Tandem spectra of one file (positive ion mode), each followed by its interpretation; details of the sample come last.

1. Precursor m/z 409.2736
81.070(13) [C6H9+]
93.070(10) [C7H9+]
95.085(12) [C7H11+]
105.070(9) [C8H9+]
107.086(12) [C8H11+]
109.101(9) [C8H13+]
113.096(19) [C7H13O+]
119.086(10) [C9H11+]
157.101(28) [C12H13+]
159.117(13) [C12H15+]
171.117(11) [C13H15+]
195.117(12) [C15H15+]
209.132(12) [C16H17+]
211.148(10) [C16H19+]
251.180(23) [C19H23+]
363.268(22) [C26H35O+ (CH2O2 lost)]
391.208(10)
409.274(100) [C27H37O3+ (precursor)]
Annotation: Ion formula C27H37O3+; adduct and structure open. Retention time: 3.5 min.

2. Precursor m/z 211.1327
55.055(25) [C4H7+]
81.070(53) [C6H9+]
83.086(51) [C6H11+]
91.054(26) [C7H7+]
105.034(21) [C7H5O+]
105.070(30) [C8H9+]
107.086(15) [C8H11+]
119.085(34) [C9H11+ (C3H8O3 lost)]
121.101(20) [C9H13+ (C3H6O3 lost)]
123.117(32) [C9H15+ (C3H4O3 lost)]
126.091(66)
147.117(100) [C11H15+ (CH2O2 + H2O lost)]
149.060(33) [C9H9O2+ (C3H10O lost)]
157.101(30) [C12H13+ (3 H2O lost)]
165.127(25) [C11H17O+ (CH2O2 lost)]
166.122(17)
175.112(27) [C12H15O+ (2 H2O lost)]
194.117(34)
Annotation: Ion formula C12H19O3+; adduct and structure open. Retention time: 3.4 min.

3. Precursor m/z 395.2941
81.070(35) [C6H9+]
95.085(23) [C7H11+]
107.085(25) [C8H11+]
109.101(42) [C8H13+]
110.071(28)
145.101(22) [C11H13+]
157.101(25) [C12H13+]
163.075(12) [C10H11O2+]
169.101(12) [C13H13+]
175.075(38) [C11H11O2+]
180.101(25)
209.133(25) [C16H17+]
235.096(31)
251.179(28) [C19H23+]
269.189(20) [C19H25O+]
350.244(22)
377.283(70) [C27H37O+ (H2O lost)]
395.295(100) [C27H39O2+ (precursor)]
Annotation: Ion formula C27H39O2+; adduct and structure open. Retention time: 3.4 min.

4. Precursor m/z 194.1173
56.965(2)
58.066(13) [C3H8N+]
67.054(2)
93.070(2)
135.044(56) [C8H7O2+ (C3H9N lost)]
148.075(6) [C9H10NO+ (C2H6O lost)]
149.059(2)
152.071(2) [C8H10NO2+ (C3H6 lost)]
161.059(5)
168.068(9)
169.076(2)
170.065(5)
173.059(2)
177.073(8)
182.065(19)
191.070(14)
194.117(100) [C11H16NO2+ (precursor)]
Annotation: C11H16NO2+; most likely C11H15NO2 as [M+H]+. No structure assigned. Retention time: 3.5 min.
Structure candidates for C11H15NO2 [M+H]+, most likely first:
  1,3-Benzodioxolylbutanamine, CCC(N)Cc1ccc2c(c1)OCO2: 6%
  CCC(N)Cc1ccc2cc1OCO2: 6%
  CNC(C)Cc1cccc(C(=O)O)c1 (in silico): 4%
  not listed: 84%

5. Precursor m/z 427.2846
81.070(28) [C6H9+]
95.086(34) [C7H11+]
105.070(23) [C8H9+]
107.086(24) [C8H11+]
113.096(56) [C7H13O+]
145.101(37) [C11H13+]
157.101(36) [C12H13+]
159.117(32) [C12H15+]
171.117(26) [C13H15+]
183.116(20) [C14H15+]
195.117(23) [C15H15+]
209.133(24) [C16H17+]
251.179(30) [C19H23+]
317.210(24) [C20H29O3+]
363.269(32) [C26H35O+ (CH2O2 + H2O lost)]
381.279(23) [C26H37O2+ (CH2O2 lost)]
409.273(100) [C27H37O3+ (H2O lost)]
427.284(85) [C27H39O4+ (precursor)]
Annotation: Ion formula C27H39O4+; adduct and structure open. Likely class: Steroids and steroid derivatives. Retention time: 3.5 min.

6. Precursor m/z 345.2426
81.070(34) [C6H9+]
93.070(19) [C7H9+]
105.070(26) [C8H9+]
107.085(25) [C8H11+]
119.085(21) [C9H11+]
121.101(23) [C9H13+]
131.085(19) [C10H11+]
133.101(21) [C10H13+]
135.117(24) [C10H15+]
145.101(24) [C11H13+]
147.117(24) [C11H15+]
159.117(49) [C12H15+]
161.132(30) [C12H17+]
171.117(20) [C13H15+]
173.132(29) [C13H17+]
253.195(95)
327.231(100) [C22H31O2+ (H2O lost)]
345.242(69) [C22H33O3+ (precursor)]
Annotation: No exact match. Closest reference: pregnenolone, CC(=O)C1CCC2C3CC=C4CC(O)CCC4(C)C3CCC12C ([M+H]+ 317.2475), shifted by +27.9949 (+CO). Likely C22H32O3, observed as [M+H]+. Treat the relationship as a lead only. Retention time: 3.6 min.

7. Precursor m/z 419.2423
81.070(100) [C6H9+]
93.070(13) [C7H9+]
95.085(15) [C7H11+]
107.085(16) [C8H11+]
109.101(11) [C8H13+]
119.085(14) [C9H11+]
121.101(17) [C9H13+]
133.101(13) [C10H13+]
135.080(11) [C9H11O+]
147.117(12) [C11H15+]
157.102(16) [C12H13+]
159.117(12) [C12H15+]
197.133(11) [C15H17+]
355.227(13) [C23H31O3+ (CH2O2 + H2O lost)]
365.212(24) [C24H29O3+ (3 H2O lost)]
383.221(24) [C24H31O4+ (2 H2O lost)]
401.232(54) [C24H33O5+ (H2O lost)]
419.246(39) [C24H35O6+ (precursor)]
Annotation: Ion formula C24H35O6+; adduct and structure open. Retention time: 3.5 min.

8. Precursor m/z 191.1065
67.055(8) [C5H7+]
79.054(8) [C6H7+]
91.054(8) [C7H7+]
93.070(9) [C7H9+ (C5H6O2 lost)]
107.085(15) [C8H11+ (C4H4O2 lost)]
116.966(18)
119.085(16) [C9H11+ (C3H4O2 lost)]
121.101(15) [C9H13+ (C3H2O2 lost)]
131.085(25) [C10H11+ (C2H4O2 lost)]
135.117(16) [C10H15+ (C2O2 lost)]
139.982(35)
140.030(27)
145.101(45) [C11H13+ (CH2O2 lost)]
163.112(100) [C11H15O+ (CO lost)]
167.978(45)
168.025(24)
173.097(38) [C12H13O+ (H2O lost)]
191.106(77) [C12H15O2+ (precursor)]
Annotation: Ion formula C12H15O2+; adduct and structure open. Retention time: 3.5 min.

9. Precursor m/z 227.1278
67.054(22) [C5H7+]
81.070(12) [C6H9+]
83.049(27) [C5H7O+]
93.070(18) [C7H9+]
97.065(12) [C6H9O+]
107.086(16) [C8H11+]
109.101(14) [C8H13+]
111.044(100) [C6H7O2+]
111.080(25) [C7H11O+]
121.101(19) [C9H13+]
135.117(28) [C10H15+ (C2H4O4 lost)]
145.101(23) [C11H13+ (CH6O4 lost)]
153.127(61) [C10H17O+ (C2H2O3 lost)]
163.112(66) [C11H15O+ (CH2O2 + H2O lost)]
173.096(12) [C12H13O+ (3 H2O lost)]
181.122(78) [C11H17O2+ (CH2O2 lost)]
191.106(33) [C12H15O2+ (2 H2O lost)]
227.128(15) [C12H19O4+ (precursor)]
Annotation: Ion formula C12H19O4+; adduct and structure open. Retention time: 3.5 min.

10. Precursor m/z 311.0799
92.049(24) [C6H6N+]
108.044(40) [C6H6NO+]
154.061(4) [C6H8N3O2+]
155.069(6)
156.011(71) [C6H6NO2S+]
156.077(89) [C6H10N3O2+]
173.058(4)
218.023(12) [C6H8N3O4S+ (C6H7N lost)]
230.080(4)
245.103(20) [C12H13N4O2+ (H2O2S lost)]
311.080(100) [C12H15N4O4S+ (precursor)]
Annotation: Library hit: Sulfadimethoxine; C12H14N4O4S; [M+H]+; c1cc(N)ccc1S(=O)(=O)Nc1cc(OC)nc(OC)n1. The isomer Sulfadoxine (COc1ncnc(NS(=O)(=O)c2ccc(N)cc2)c1OC) fits about as well. Retention time: 3.6 min.

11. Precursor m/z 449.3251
81.070(36) [C6H9+]
93.070(18) [C7H9+]
95.085(31) [C7H11+]
107.085(28) [C8H11+]
109.101(63) [C8H13+]
119.085(24) [C9H11+]
145.101(32) [C11H13+]
157.101(24) [C12H13+]
159.117(27) [C12H15+]
183.117(19) [C14H15+]
197.133(19) [C15H17+]
223.148(20) [C17H19+]
251.179(34)
269.189(25)
377.284(73) [C27H37O+ (H8O4 lost)]
395.295(100) [C27H39O2+ (3 H2O lost)]
413.306(99) [C27H41O3+ (2 H2O lost)]
431.315(20) [C27H43O4+ (H2O lost)]
Annotation: Ion formula C27H45O5+; adduct and structure open. Likely class: Steroids and steroid derivatives. Retention time: 3.4 min.

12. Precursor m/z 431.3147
67.055(28) [C5H7+]
81.070(60) [C6H9+]
89.060(36)
93.070(29) [C7H9+]
95.085(33) [C7H11+]
99.080(36) [C6H11O+]
107.086(40) [C8H11+]
109.101(82) [C8H13+]
133.101(28) [C10H13+]
145.101(36) [C11H13+]
157.101(34) [C12H13+]
159.117(29) [C12H15+]
171.116(28) [C13H15+]
251.180(46)
377.285(66) [C27H37O+ (3 H2O lost)]
395.295(100) [C27H39O2+ (2 H2O lost)]
413.305(83) [C27H41O3+ (H2O lost)]
431.321(32)
Annotation: Ion formula C27H43O4+; adduct and structure open. Possibly an in-source product of scan 11. Retention time: 3.4 min.

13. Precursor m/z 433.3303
81.070(50) [C6H9+]
95.086(38) [C7H11+]
107.086(56) [C8H11+]
109.101(96) [C8H13+]
119.085(34) [C9H11+]
121.101(31) [C9H13+]
133.101(27) [C10H13+]
145.101(48) [C11H13+]
147.117(38) [C11H15+]
157.101(30) [C12H13+]
159.117(44) [C12H15+]
173.132(27) [C13H17+]
253.195(26)
271.205(28) [C19H27O+]
379.300(57) [C27H39O+ (3 H2O lost)]
397.311(100) [C27H41O2+ (2 H2O lost)]
415.248(28)
415.321(80) [C27H43O3+ (H2O lost)]
Annotation: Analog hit: cholestan-6-oxo-3,5-diol (LMST01010126) | CC(C)CCCC(C)C1CCC2C3CC(=O)C4(O)CC(O)CCC4(C)C3CCC12C | [M+H]+ | delta +13.9793 | +O -H2. Ion C27H45O4+, neutral C27H44O4. The scaffold is a hypothesis. Retention time: 3.6 min.

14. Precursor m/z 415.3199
81.070(59) [C6H9+]
95.085(27) [C7H11+]
107.086(34) [C8H11+]
109.101(100) [C8H13+]
119.085(20) [C9H11+]
121.101(18) [C9H13+]
133.101(21) [C10H13+]
145.101(26) [C11H13+]
147.117(36) [C11H15+]
157.101(20) [C12H13+]
159.117(32) [C12H15+]
165.127(18)
253.195(23) [C19H25+]
271.206(22)
379.300(43) [C27H39O+ (2 H2O lost)]
393.110(27)
397.311(76) [C27H41O2+ (H2O lost)]
415.321(84) [C27H43O3+ (precursor)]
Annotation: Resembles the [M+H-H2O]+ spectrum of cholestan-6-oxo-3,5-diol (LMST01010126) (CC(C)CCCC(C)C1CCC2C3CC(=O)C4(O)CC(O)CCC4(C)C3CCC12C, m/z 401.3414); the precursor differs by +O -H2. Ion formula C27H43O3+. The scaffold is a hypothesis. Co-elutes with scan 13, which gives this ion as a fragment: possibly formed in the source. Retention time: 3.6 min.

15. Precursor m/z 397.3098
81.070(41) [C6H9+]
83.086(27) [C6H11+]
95.086(27) [C7H11+]
107.085(39) [C8H11+]
109.101(74) [C8H13+]
119.085(23) [C9H11+]
121.101(21) [C9H13+]
145.101(19) [C11H13+]
147.117(30) [C11H15+]
159.117(27) [C12H15+]
167.070(26)
171.117(19) [C13H15+]
187.148(29) [C14H19+]
269.190(31) [C19H25O+]
271.204(19)
315.194(31)
379.300(44) [C27H39O+ (H2O lost)]
397.310(100) [C27H41O2+ (precursor)]
Annotation: Ion formula C27H41O2+; adduct and structure open. Likely class: Steroids and steroid derivatives. Co-elutes with scan 13, which gives this ion as a fragment: possibly formed in the source. Retention time: 3.7 min.

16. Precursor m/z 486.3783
81.070(40) [C6H9+]
93.070(20) [C7H9+]
95.086(33) [C7H11+]
107.086(25) [C8H11+]
109.101(49) [C8H13+]
121.101(37) [C9H13+]
141.091(22) [C8H13O2+]
145.101(28) [C11H13+]
147.117(23) [C11H15+]
159.117(28) [C12H15+]
173.132(23) [C13H17+]
251.180(18) [C19H23+]
271.205(21)
345.145(19)
361.187(20)
379.299(36)
397.311(89) [C27H41O2+ (H11NO4 lost)]
415.322(100) [C27H43O3+ (H9NO3 lost)]
Annotation: C27H52NO6+; most likely C27H48O6 as [M+NH4]+. No structure assigned. Likely class: Steroids and steroid derivatives. Retention time: 3.7 min.

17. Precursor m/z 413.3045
81.070(42)
93.070(18)
95.085(21) [C7H11+]
105.070(16) [C8H9+]
107.085(25) [C8H11+]
109.101(66) [C8H13+]
145.101(30) [C11H13+]
157.101(30) [C12H13+]
159.117(23) [C12H15+]
171.117(19) [C13H15+]
195.117(18) [C15H15+]
209.132(22) [C16H17+]
223.148(17) [C17H19+]
251.179(38) [C19H23+]
269.190(17) [C19H25O+]
377.284(73) [C27H37O+ (2 H2O lost)]
395.295(100) [C27H39O2+ (H2O lost)]
413.305(76) [C27H41O3+ (precursor)]
Annotation: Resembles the [M+H-2H2O]+ spectrum of 5beta-Bufol (CC(CCCC(C)(O)CO)C1CCC2C3C(O)CC4CC(O)CCC4(C)C3CC(O)C12C, m/z 417.3363); the precursor differs by -H4. Ion formula C27H41O3+. Treat the relationship as a lead only. May be an in-source fragment of scan 11. Retention time: 3.4 min.

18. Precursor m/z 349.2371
81.070(13) [C6H9+]
95.086(10) [C7H11+]
105.070(7) [C8H9+]
107.085(9) [C8H11+]
119.085(6) [C9H11+]
121.101(7) [C9H13+]
131.085(7) [C10H11+]
133.101(10) [C10H13+]
145.101(8) [C11H13+]
147.117(15) [C11H15+]
159.117(9) [C12H15+]
171.116(8) [C13H15+]
267.210(7) [C20H27+ (CH6O4 lost)]
277.192(6)
295.203(9)
313.215(20) [C21H29O2+ (2 H2O lost)]
331.227(7) [C21H31O3+ (H2O lost)]
349.237(100) [C21H33O4+ (precursor)]
Annotation: Ion formula C21H33O4+; adduct and structure open. Retention time: 3.4 min.

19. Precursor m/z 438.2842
93.070(29) [C7H9+]
95.086(24) [C7H11+]
101.060(18) [C5H9O2+]
105.070(24) [C8H9+]
107.085(19) [C8H11+]
119.086(21) [C9H11+]
133.101(19) [C10H13+]
145.101(25) [C11H13+]
147.116(25) [C11H15+]
159.117(22) [C12H15+]
161.096(43) [C11H13O+]
205.122(19) [C13H17O2+]
207.138(39) [C13H19O2+]
349.214(27)
367.227(68) [C24H31O3+ (H9NO3 lost)]
385.238(79) [C24H33O4+ (2 H2O + NH3 lost)]
403.247(90) [C24H35O5+ (H2O + NH3 lost)]
421.259(100) [C24H37O6+ (NH3 lost)]
Annotation: Ion formula C24H40NO6+; adduct and structure open. Likely class: Steroids and steroid derivatives. Retention time: 3.6 min.

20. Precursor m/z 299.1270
105.070(5) [C8H9+]
107.049(84) [C7H7O+ from *Cc1cccc(O)c1]
121.065(5) [C8H9O+]
133.065(100) [C9H9O+]
134.068(4)
145.065(10) [C10H9O+]
149.060(9) [C9H9O2+]
159.080(4) [C11H11O+]
203.143(11)
217.158(4)
235.112(4) [C17H15O+ (CH2O2 + H2O lost)]
245.096(9) [C18H13O+ (3 H2O lost)]
245.153(6)
248.083(3)
263.106(21) [C18H15O2+ (2 H2O lost)]
263.163(6)
275.058(5)
281.117(9) [C18H17O3+ (H2O lost)]
Annotation: [M+H]+, C18H18O4, O=C1OCC(Cc2cccc(O)c2)C1Cc1cccc(O)c1, Enterolactone [level 2] No standard was run, so an isomer is possible. Retention time: 3.6 min.

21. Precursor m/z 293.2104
67.055(13) [C5H7+]
69.070(14) [C5H9+]
81.070(24) [C6H9+]
93.070(18) [C7H9+]
105.070(15) [C8H9+]
107.085(47) [C8H11+]
109.101(16) [C8H13+]
119.085(15) [C9H11+]
121.101(14) [C9H13+]
123.080(24) [C8H11O+]
135.080(39) [C9H11O+]
135.117(13) [C10H15+]
137.096(15) [C9H13O+]
153.091(100) [C9H13O2+]
179.070(37) [C10H11O3+]
252.138(15)
275.199(17)
293.210(25) [C18H29O3+ (precursor)]
Annotation: Ion formula C18H29O3+; adduct and structure open. Retention time: 3.5 min.

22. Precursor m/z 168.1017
84.960(63)
102.970(16)
108.081(100) [C7H10N+ (C2H4O2 lost)]
109.084(4)
120.981(7)
143.996(4)
150.091(5) [C9H12NO+ (H2O lost)]
168.102(17) [C9H14NO2+ (precursor)]
Annotation: C9H14NO2+; most likely C9H13NO2 as [M+H]+. No structure assigned. Retention time: 3.4 min.

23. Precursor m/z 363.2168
81.070(48) [C6H9+]
93.070(34) [C7H9+]
95.085(32) [C7H11+]
105.070(29) [C8H9+]
107.085(41) [C8H11+]
119.085(47) [C9H11+]
121.101(33) [C9H13+]
123.080(29) [C8H11O+]
131.086(38) [C10H11+]
133.101(40) [C10H13+]
135.080(26) [C9H11O+]
147.117(31) [C11H15+]
149.096(39) [C10H13O+]
281.190(42) [C20H25O+ (CH6O4 lost)]
291.197(35)
299.199(100) [C20H27O2+ (CH2O2 + H2O lost)]
317.210(40)
327.195(34) [C21H27O3+ (2 H2O lost)]
Annotation: C21H31O5+; most likely C21H30O5 as [M+H]+. No structure assigned. Retention time: 3.5 min.

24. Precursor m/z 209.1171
55.018(22) [C3H3O+]
67.055(32) [C5H7+]
81.070(28) [C6H9+]
83.049(59) [C5H7O+]
84.960(48)
93.070(29) [C7H9+]
95.085(19) [C7H11+]
111.044(100) [C6H7O2+ (C6H10O lost)]
111.080(50) [C7H11O+ (C5H6O2 lost)]
121.101(20) [C9H13+ (C3H4O3 lost)]
135.117(26) [C10H15+ (C2H2O3 lost)]
145.101(28) [C11H13+ (CH2O2 + H2O lost)]
153.127(43) [C10H17O+ (C2O2 lost)]
163.112(52) [C11H15O+ (CH2O2 lost)]
181.122(22) [C11H17O2+ (CO lost)]
183.072(26)
191.107(29) [C12H15O2+ (H2O lost)]
209.116(20) [C12H17O3+ (precursor)]
Annotation: Ion formula C12H17O3+; adduct and structure open. Retention time: 3.5 min.

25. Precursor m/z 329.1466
81.070(7) [C6H9+]
83.086(3) [C6H11+]
93.070(8) [C7H9+]
95.085(10) [C7H11+]
109.101(4) [C8H13+]
119.086(4) [C9H11+]
121.101(3) [C9H13+]
133.065(28) [C9H9O+]
133.101(3) [C10H13+]
186.123(6)
191.071(16) [C11H11O3+]
209.081(19) [C11H13O4+]
253.159(9)
254.048(4)
269.116(3)
275.199(6)
311.202(6)
329.147(100) [C16H22N2NaO4+ (precursor)]
Annotation: Ion formula C16H22N2NaO4+; adduct and structure open. This ion alone may not settle the call. Retention time: 3.5 min.

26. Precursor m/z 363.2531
81.070(19) [C6H9+]
93.070(10) [C7H9+]
95.085(10) [C7H11+]
105.070(15) [C8H9+]
107.085(13) [C8H11+]
119.085(11) [C9H11+]
121.101(14) [C9H13+]
133.101(11) [C10H13+]
135.117(12) [C10H15+]
145.101(13) [C11H13+]
147.117(15) [C11H15+]
159.117(22) [C12H15+]
161.132(16) [C12H17+]
173.132(14) [C13H17+]
253.195(47)
281.226(10)
327.231(58) [C22H31O2+ (2 H2O lost)]
345.242(100) [C22H33O3+ (H2O lost)]
Annotation: Level 3: related to the [M+H-H2O]+ ion of aphidicolin, CC1(CO)C(O)CCC2(C)C1CCC1CC3CC12CCC3(O)CO, with +C2H2O (+42.0106 Da). That gives C22H35O4+. Treat the relationship as a lead only. Retention time: 3.6 min.

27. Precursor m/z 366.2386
55.055(10) [C4H7+]
81.070(10) [C6H9+]
83.086(14) [C6H11+]
95.085(12) [C7H11+]
107.086(9) [C8H11+]
108.081(28) [C7H10N+]
126.091(37) [C7H12NO+]
150.091(54) [C9H12NO+]
168.102(100) [C9H14NO2+]
178.086(57) [C10H12NO2+]
196.096(31) [C10H14NO3+]
221.132(11) [C17H17+]
275.175(33) [C16H23N2O2+ (C3H9NO2 lost)]
293.186(17) [C16H25N2O3+ (C3H7NO lost)]
303.169(64) [C17H23N2O3+ (C2H9NO lost)]
321.181(71) [C17H25N2O4+ (C2H7N lost)]
349.211(11) [C19H29N2O4+ (NH3 lost)]
366.236(10) [C19H32N3O4+ (precursor)]
Annotation: Formula C19H31N3O4 ([M+H]+), rings plus double bonds: 6. No structure assigned. Retention time: 3.7 min.

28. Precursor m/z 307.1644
97.065(27) [C6H9O+]
108.044(25) [C6H6NO+]
122.060(61) [C7H8NO+]
136.076(8) [C8H10NO+]
138.091(56) [C8H12NO+]
140.107(28) [C8H14NO+]
150.055(91) [C8H8NO2+]
152.071(14) [C8H10NO2+]
164.071(37) [C9H10NO2+]
174.091(10) [C11H12NO+]
202.122(11) [C13H16NO+]
216.102(8) [C13H14NO2+ (C3H9NO2 lost)]
230.117(28) [C14H16NO2+ (C2H7NO2 lost)]
244.133(33) [C15H18NO2+ (CH5NO2 lost)]
272.128(75) [C16H18NO3+ (H2O + NH3 lost)]
289.154(100) [C16H21N2O3+ (H2O lost)]
290.136(43)
307.164(19) [C16H23N2O4+ (precursor)]
Annotation: Ion formula C16H23N2O4+; adduct and structure open. Retention time: 3.5 min.

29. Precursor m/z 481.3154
69.070(19) [C5H9+]
81.070(83) [C6H9+]
95.085(28) [C7H11+]
99.080(100) [C6H11O+]
107.085(21) [C8H11+]
109.101(70) [C8H13+]
119.086(22) [C9H11+]
121.101(25) [C9H13+]
133.101(22) [C10H13+]
145.101(25) [C11H13+]
347.222(51) [C21H31O4+]
389.231(23)
391.262(19) [C27H35O2+ (H10O5 lost)]
409.272(24) [C27H37O3+ (H8O4 lost)]
427.283(44) [C27H39O4+ (3 H2O lost)]
445.294(47) [C27H41O5+ (2 H2O lost)]
463.212(33)
463.308(44)
Annotation: Ion formula C27H45O7+; adduct and structure open. Retention time: 3.6 min.

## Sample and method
Source: Rattus norvegicus
MS platform: maXis
Material: feces
Method: C18 reverse-phase LC-MS/MS, positive polarity
Dataset: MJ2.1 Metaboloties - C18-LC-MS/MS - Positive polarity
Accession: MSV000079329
